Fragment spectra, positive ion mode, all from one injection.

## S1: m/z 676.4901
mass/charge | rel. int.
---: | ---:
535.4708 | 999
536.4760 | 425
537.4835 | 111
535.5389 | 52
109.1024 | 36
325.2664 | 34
Lipid: PE 31:1 (C36H70NO8P, [M+H]+). Only the total of carbons and double bonds is known. Eluted at 7.6 min.
Peak formulas, by exact mass: 537.4835 = C34H65O4+ (loss of C2H6NO4P); 535.4708 = C34H63O4+ (loss of C2H8NO4P)

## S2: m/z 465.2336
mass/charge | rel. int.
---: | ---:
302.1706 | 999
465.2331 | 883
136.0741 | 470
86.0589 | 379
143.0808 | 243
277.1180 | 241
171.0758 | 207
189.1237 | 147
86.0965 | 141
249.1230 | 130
C22H33N4O7+; most likely C22H32N4O7 as [M+H]+. No structure assigned. Likely class: Carboxylic acids and derivatives. Confidence 0.96. Eluted at 2.4 min.
Peak formulas, by exact mass: 465.2331 = precursor; 302.1706 = C13H24N3O5+ (loss of C9H9NO2); 277.1180 = C14H17N2O4+ (loss of C8H16N2O3); 249.1230 = C13H17N2O3+; 189.1237 = C8H17N2O3+; 171.0758 = C7H11N2O3+; 143.0808 = C6H11N2O2+; 86.0965 = C5H12N+; 86.0589 = C4H8NO+

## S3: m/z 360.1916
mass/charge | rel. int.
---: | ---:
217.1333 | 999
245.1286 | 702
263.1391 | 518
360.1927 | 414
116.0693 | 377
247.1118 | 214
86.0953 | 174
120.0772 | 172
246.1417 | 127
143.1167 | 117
C19H26N3O4+; most likely C19H25N3O4 as [M+H]+. No structure assigned. Likely class: Polypeptides. Confidence 0.91. Eluted at 2.4 min.
Peak formulas, by exact mass: 360.1927 = precursor; 263.1391 = C14H19N2O3+ (loss of C5H7NO); 247.1118 = C18H15O+ (loss of CH11N3O3); 245.1286 = C14H17N2O2+ (loss of C5H9NO2); 217.1333 = C13H17N2O+ (loss of C6H9NO3); 143.1167 = C7H15N2O+; 120.0772 = C3H10N3O2+; 116.0693 = C5H10NO2+; 86.0953 = C5H12N+
Chance of each structure for C19H25N3O4 [M+H]+: Pro-Phe-Pro, O=C(NC(Cc1ccccc1)C(=O)N1CCCC1C(=O)O)C1CCCN1, p=0.45; something else, p=0.55

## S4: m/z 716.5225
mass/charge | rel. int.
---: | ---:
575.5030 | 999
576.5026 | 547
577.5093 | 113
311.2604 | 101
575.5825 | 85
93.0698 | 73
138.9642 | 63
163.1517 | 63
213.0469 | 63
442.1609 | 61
PE 34:2, C39H74NO8P, [M+H]+; phosphatidylethanolamine by its class-specific fragments. Sum composition; the individual chains are not resolved. Eluted at 9.0 min.
Peak formulas, by exact mass: 575.5030 = C37H67O4+ (loss of C2H8NO4P); 311.2604 = C22H33N+•; 93.0698 = C7H9+

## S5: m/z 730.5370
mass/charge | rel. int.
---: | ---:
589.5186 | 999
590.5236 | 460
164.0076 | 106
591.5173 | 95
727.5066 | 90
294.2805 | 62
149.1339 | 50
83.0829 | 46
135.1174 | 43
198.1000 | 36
Level 3: PE 35:2 | C40H76NO8P | [M+H]+. Sum composition; the individual chains are not resolved. Eluted at 8.2 min.
Peak formulas, by exact mass: 589.5186 = C38H69O4+ (loss of C2H8NO4P); 294.2805 = C19H36NO+; 135.1174 = C10H15+

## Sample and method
Species named by the depositors: Homo sapiens
Acquired on: maXis
Material: culture supernatant
Strain: Escherichia coli MS 200-1
Method: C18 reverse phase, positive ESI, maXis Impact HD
Medium: brain heart infusion broth
Extract: SPE, 100% methanol elution
Setting: aerobic
Data set: HMP cultures full set
